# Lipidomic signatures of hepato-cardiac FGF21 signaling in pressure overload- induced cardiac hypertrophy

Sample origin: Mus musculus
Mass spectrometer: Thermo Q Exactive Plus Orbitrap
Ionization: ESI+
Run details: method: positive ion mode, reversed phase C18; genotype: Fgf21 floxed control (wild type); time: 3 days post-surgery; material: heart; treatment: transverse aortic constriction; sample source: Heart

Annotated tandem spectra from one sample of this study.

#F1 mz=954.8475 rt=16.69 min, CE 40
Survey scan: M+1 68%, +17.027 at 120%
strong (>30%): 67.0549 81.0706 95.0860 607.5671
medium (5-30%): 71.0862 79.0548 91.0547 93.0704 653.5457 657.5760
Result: Fragments: 607.5671 C39H75O4+, 95.0860 C7H11+, 81.0706 C6H9+, 67.0549 C5H7+. C61H112NO6+; most likely C61H108O6 as [M+NH4]+. No structure assigned. Class: Glycerolipids. (p = 0.94)

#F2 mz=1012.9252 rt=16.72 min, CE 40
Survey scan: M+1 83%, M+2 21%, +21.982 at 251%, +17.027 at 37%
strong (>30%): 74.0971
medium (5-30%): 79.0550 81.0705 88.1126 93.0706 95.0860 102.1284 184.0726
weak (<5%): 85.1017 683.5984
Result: Assigned ions: 683.5984 C45H79O4+, 95.0860 C7H11+, 93.0706 C7H9+, 85.1017 C6H13+, 81.0705 C6H9+, 79.0550 C6H7+. Composition C65H122NO6+; not identified further. Class: Glycerolipids. (p = 0.92)

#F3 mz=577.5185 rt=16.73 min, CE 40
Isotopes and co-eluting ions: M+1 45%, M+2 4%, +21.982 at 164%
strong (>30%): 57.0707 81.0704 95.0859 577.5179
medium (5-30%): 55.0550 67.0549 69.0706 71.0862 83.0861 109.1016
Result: Peaks explained: 95.0859 C7H11+, 81.0704 C6H9+, 69.0706 C5H9+, 67.0549 C5H7+, 57.0707 C4H9+, 55.0550 C4H7+. Composition C37H69O4+; not identified further. Class: Glycerolipids. (p = 1.00)

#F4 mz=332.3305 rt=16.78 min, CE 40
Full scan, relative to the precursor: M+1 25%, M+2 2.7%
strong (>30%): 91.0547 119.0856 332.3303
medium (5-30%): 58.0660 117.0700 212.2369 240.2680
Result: Main product ions: 119.0856 C9H11+, 91.0547 C7H7+. Best ion formula, uncertain: C23H42N+. (p = 0.79).
Chance of each structure for C23H42N [M]+: dodecyl-[(4-ethylphenyl)methyl]-dimethylazanium, CCCCCCCCCCCC[N+](C)(C)Cc1ccc(CC)cc1 0.27 | Benzyl-dimethyl-tetradecylammonium, CCCCCCCCCCCCCC[N+](C)(C)Cc1ccccc1 0.08 | dodecyl-dimethyl-(1-phenylpropan-2-yl)azanium, CCCCCCCCCCCC[N+](C)(C)C(C)Cc1ccccc1 0.06 | other 0.59

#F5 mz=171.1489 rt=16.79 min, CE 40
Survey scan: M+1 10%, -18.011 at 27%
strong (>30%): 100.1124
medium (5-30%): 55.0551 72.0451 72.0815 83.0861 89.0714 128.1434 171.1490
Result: C9H19N2O+; most likely C9H18N2O as [M+H]+. No structure assigned. (p = 0.93).
Chance of each structure for C9H18N2O [M+H]+: 3-amino-N-cyclohexylpropanamide, NCCC(=O)NC1CCCCC1 0.04 | 1-Cyclohexyl-3-ethylurea, CCNC(=O)NC1CCCCC1 0.04 | 2-amino-N-cyclohexylpropanamide, CC(N)C(=O)NC1CCCCC1 0.03 | other 0.89

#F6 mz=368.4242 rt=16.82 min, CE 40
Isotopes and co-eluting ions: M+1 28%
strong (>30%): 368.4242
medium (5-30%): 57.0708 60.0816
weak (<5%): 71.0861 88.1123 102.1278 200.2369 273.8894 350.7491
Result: Fragment formulas: 200.2369 C13H30N+, 60.0816 C3H10N+, 57.0708 C4H9+. Composition C25H54N+; not identified further. Class: Organonitrogen compounds. (p = 0.96)

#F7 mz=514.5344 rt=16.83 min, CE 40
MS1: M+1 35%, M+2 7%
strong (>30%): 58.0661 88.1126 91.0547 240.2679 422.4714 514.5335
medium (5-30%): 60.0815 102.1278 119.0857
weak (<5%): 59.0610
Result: C36H68N+; most likely C36H68N as [M]+. No structure assigned. Class: Benzene and substituted derivatives. (p = 0.95).
Chance of each structure for C36H68N [M]+: benzyl-methyl-di(tetradecyl)azanium, CCCCCCCCCCCCCC[N+](C)(CCCCCCCCCCCCCC)Cc1ccccc1 0.30 | CCCCCCCCCCCCCCCCCCCCCCCCCCC[N+](C)(C)Cc1ccccc1 (in silico) 0.04 | CCCCCCCCCCCCCCC[N+](C)(CCCCCCCCCCCCC)Cc1ccccc1 (in silico) 0.04 | other 0.62

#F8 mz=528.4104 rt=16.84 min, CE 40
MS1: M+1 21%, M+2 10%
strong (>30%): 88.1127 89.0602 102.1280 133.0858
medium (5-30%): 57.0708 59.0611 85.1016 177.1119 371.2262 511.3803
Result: Composition C26H58NO9+; not identified further. Class: Organooxygen compounds. (p = 0.92)

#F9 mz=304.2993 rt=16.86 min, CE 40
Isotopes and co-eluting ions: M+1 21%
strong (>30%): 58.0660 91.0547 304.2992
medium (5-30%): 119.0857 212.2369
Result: [M]+ of C21H38N: Benzododecinium, CCCCCCCCCCCC[N+](C)(C)Cc1ccccc1, or an isomer much like it. Class: Benzene and substituted derivatives. (p = 0.97).
Chance of each structure for C21H38N [M]+: Benzododecinium, CCCCCCCCCCCC[N+](C)(C)Cc1ccccc1 0.97 | other 0.03

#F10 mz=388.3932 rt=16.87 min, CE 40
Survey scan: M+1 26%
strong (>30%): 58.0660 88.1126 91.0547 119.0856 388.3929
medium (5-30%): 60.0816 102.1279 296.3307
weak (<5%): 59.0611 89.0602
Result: Composition C27H50N+; not identified further. Class: Benzene and substituted derivatives. (p = 1.00)

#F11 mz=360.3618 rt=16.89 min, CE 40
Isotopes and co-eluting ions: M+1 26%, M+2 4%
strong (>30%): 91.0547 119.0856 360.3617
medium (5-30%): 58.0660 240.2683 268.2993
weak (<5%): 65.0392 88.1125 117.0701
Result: Composition C25H46N+; not identified further. Class: Benzene and substituted derivatives. (p = 1.00)

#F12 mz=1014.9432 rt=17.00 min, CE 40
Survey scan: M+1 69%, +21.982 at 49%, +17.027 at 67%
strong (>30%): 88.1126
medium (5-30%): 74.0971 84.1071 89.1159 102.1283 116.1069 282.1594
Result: Composition C65H124NO6+; not identified further. Class: Glycerolipids. (p = 0.94)

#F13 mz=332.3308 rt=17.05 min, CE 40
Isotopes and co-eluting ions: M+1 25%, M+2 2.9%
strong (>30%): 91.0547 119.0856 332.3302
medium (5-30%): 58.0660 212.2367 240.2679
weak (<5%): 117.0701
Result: Best ion formula, uncertain: C23H42N+. (p = 0.79)

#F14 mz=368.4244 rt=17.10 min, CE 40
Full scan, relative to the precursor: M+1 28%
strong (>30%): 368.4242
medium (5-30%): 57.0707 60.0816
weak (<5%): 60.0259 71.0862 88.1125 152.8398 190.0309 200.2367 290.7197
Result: Composition C25H54N+; not identified further. Class: Organonitrogen compounds. (p = 0.96)

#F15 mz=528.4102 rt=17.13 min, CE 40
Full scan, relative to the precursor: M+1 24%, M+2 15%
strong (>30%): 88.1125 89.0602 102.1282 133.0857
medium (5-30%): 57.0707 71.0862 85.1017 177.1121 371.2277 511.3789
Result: Composition C26H58NO9+; not identified further. Class: Organooxygen compounds. (p = 0.92)

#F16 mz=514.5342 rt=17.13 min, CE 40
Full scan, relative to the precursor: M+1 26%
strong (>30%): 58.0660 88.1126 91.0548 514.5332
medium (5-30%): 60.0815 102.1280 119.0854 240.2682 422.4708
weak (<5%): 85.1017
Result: Peaks explained: 91.0548 C7H7+, 88.1126 C5H14N+, 58.0660 C3H8N+. C36H68N+; most likely C36H68N as [M]+. No structure assigned. Class: Benzene and substituted derivatives. (p = 0.94).
Chance of each structure for C36H68N [M]+: benzyl-methyl-di(tetradecyl)azanium, CCCCCCCCCCCCCC[N+](C)(CCCCCCCCCCCCCC)Cc1ccccc1 0.30 | CCCCCCCCCCCCCCCCCCCCCCCCCCC[N+](C)(C)Cc1ccccc1 (in silico) 0.04 | CCCCCCCCCCCCCCC[N+](C)(CCCCCCCCCCCCC)Cc1ccccc1 (in silico) 0.04 | other 0.62

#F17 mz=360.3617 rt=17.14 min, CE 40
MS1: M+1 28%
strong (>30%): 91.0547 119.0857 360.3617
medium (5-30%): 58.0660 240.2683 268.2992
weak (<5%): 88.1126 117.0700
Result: C25H46N+; most likely C25H46N as [M]+. No structure assigned. Class: Benzene and substituted derivatives. (p = 0.97).
Chance of each structure for C25H46N [M]+: (4-ethylphenyl)methyl-dimethyl-tetradecylazanium, CCCCCCCCCCCCCC[N+](C)(C)Cc1ccc(CC)cc1 0.49 | Cetalkonium, CCCCCCCCCCCCCCCC[N+](C)(C)Cc1ccccc1 0.13 | other 0.38

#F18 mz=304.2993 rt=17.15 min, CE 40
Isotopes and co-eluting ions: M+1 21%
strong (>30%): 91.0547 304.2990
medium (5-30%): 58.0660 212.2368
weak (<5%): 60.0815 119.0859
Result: Main product ions: 212.2368 C14H30N+, 119.0859 C9H11+, 91.0547 C7H7+, 58.0660 C3H8N+. [M]+ of C21H38N: Benzododecinium, CCCCCCCCCCCC[N+](C)(C)Cc1ccccc1, or an isomer much like it. Class: Benzene and substituted derivatives. (p = 0.97).
Chance of each structure for C21H38N [M]+: Benzododecinium, CCCCCCCCCCCC[N+](C)(C)Cc1ccccc1 0.97 | other 0.03

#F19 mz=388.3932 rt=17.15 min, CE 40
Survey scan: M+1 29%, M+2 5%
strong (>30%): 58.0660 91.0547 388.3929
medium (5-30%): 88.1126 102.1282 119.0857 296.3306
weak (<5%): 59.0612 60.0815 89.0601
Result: Assigned ions: 119.0857 C9H11+, 91.0547 C7H7+, 58.0660 C3H8N+. Composition C27H50N+; not identified further. Class: Benzene and substituted derivatives. (p = 1.00)

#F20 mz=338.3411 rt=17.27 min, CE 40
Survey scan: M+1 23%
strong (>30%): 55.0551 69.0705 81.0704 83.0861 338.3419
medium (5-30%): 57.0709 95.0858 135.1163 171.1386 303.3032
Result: Lipid FA 22:1 amide (C22H43NO, [M+H]+); chains and positions are not fixed. (p = 0.91)

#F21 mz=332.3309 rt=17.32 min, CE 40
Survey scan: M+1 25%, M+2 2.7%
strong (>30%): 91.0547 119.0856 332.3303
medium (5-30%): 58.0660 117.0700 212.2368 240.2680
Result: Peaks explained: 240.2680 C16H34N+, 119.0856 C9H11+, 91.0547 C7H7+, 58.0660 C3H8N+. Best ion formula, uncertain: C23H42N+. (p = 0.79).
Chance of each structure for C23H42N [M]+: dodecyl-[(4-ethylphenyl)methyl]-dimethylazanium, CCCCCCCCCCCC[N+](C)(C)Cc1ccc(CC)cc1 0.27 | Benzyl-dimethyl-tetradecylammonium, CCCCCCCCCCCCCC[N+](C)(C)Cc1ccccc1 0.08 | dodecyl-dimethyl-(1-phenylpropan-2-yl)azanium, CCCCCCCCCCCC[N+](C)(C)C(C)Cc1ccccc1 0.06 | other 0.59

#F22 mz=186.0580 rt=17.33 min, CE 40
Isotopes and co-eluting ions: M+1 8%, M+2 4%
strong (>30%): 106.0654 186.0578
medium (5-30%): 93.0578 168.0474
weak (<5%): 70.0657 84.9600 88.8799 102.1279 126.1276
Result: Assigned ions: 168.0474 C8H10NOS+, 106.0654 C7H8N+. Best ion formula, uncertain: C8H12NO2S+. (p = 0.62)

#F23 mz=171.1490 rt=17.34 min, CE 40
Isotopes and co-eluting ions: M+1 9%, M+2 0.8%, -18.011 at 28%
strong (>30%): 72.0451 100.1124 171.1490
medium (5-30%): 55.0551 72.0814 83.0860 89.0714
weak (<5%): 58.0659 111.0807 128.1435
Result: Fragments: 100.1124 C6H14N+, 89.0714 C3H9N2O+, 72.0451 C3H6NO+. C9H19N2O+; most likely C9H18N2O as [M+H]+. No structure assigned. (p = 0.90)

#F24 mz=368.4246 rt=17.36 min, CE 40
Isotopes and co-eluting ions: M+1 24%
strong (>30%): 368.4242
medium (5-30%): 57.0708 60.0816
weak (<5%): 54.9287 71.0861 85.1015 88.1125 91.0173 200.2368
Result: Composition C25H54N+; not identified further. Class: Organonitrogen compounds. (p = 0.96)

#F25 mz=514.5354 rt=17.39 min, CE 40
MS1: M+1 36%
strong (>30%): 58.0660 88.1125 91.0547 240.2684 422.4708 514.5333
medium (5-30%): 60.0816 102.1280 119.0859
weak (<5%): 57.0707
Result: C36H68N+; most likely C36H68N as [M]+. No structure assigned. Class: Benzene and substituted derivatives. (p = 0.95).
Chance of each structure for C36H68N [M]+: benzyl-methyl-di(tetradecyl)azanium, CCCCCCCCCCCCCC[N+](C)(CCCCCCCCCCCCCC)Cc1ccccc1 0.30 | CCCCCCCCCCCCCCCCCCCCCCCCCCC[N+](C)(C)Cc1ccccc1 (in silico) 0.04 | CCCCCCCCCCCCCCC[N+](C)(CCCCCCCCCCCCC)Cc1ccccc1 (in silico) 0.04 | other 0.62

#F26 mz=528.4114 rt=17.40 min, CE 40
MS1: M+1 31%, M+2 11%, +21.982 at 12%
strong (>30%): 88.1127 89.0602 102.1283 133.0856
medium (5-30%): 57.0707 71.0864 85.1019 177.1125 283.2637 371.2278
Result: Composition C26H58NO9+; not identified further. Class: Organooxygen compounds. (p = 0.92)

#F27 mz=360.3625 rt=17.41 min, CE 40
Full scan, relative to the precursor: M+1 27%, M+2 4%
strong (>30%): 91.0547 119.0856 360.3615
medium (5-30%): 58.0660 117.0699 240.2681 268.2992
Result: Main product ions: 268.2992 C18H38N+, 240.2681 C16H34N+, 119.0856 C9H11+, 117.0699 C9H9+, 91.0547 C7H7+, 58.0660 C3H8N+. C25H46N+; most likely C25H46N as [M]+. No structure assigned. Class: Benzene and substituted derivatives. (p = 0.97).
Chance of each structure for C25H46N [M]+: (4-ethylphenyl)methyl-dimethyl-tetradecylazanium, CCCCCCCCCCCCCC[N+](C)(C)Cc1ccc(CC)cc1 0.49 | Cetalkonium, CCCCCCCCCCCCCCCC[N+](C)(C)Cc1ccccc1 0.13 | other 0.38

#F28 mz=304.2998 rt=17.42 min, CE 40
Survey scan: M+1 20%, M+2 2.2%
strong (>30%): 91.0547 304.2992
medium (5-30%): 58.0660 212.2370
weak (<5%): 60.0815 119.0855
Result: Main product ions: 212.2370 C14H30N+, 119.0855 C9H11+, 91.0547 C7H7+, 58.0660 C3H8N+. [M]+ of C21H38N: Benzododecinium, CCCCCCCCCCCC[N+](C)(C)Cc1ccccc1, or an isomer much like it. Class: Benzene and substituted derivatives. (p = 0.97).
Chance of each structure for C21H38N [M]+: Benzododecinium, CCCCCCCCCCCC[N+](C)(C)Cc1ccccc1 0.97 | other 0.03

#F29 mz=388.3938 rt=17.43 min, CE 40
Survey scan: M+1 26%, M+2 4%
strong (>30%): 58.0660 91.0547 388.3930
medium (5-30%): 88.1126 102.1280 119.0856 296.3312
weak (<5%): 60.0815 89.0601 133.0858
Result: Composition C27H50N+; not identified further. Class: Benzene and substituted derivatives. (p = 1.00)

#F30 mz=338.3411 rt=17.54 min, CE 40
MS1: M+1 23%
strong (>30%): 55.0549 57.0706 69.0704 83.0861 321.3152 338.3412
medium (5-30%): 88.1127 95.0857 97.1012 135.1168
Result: Assigned ions: 83.0861 C6H11+, 57.0706 C4H9+. Composition C22H44NO+; not identified further. (p = 1.00)
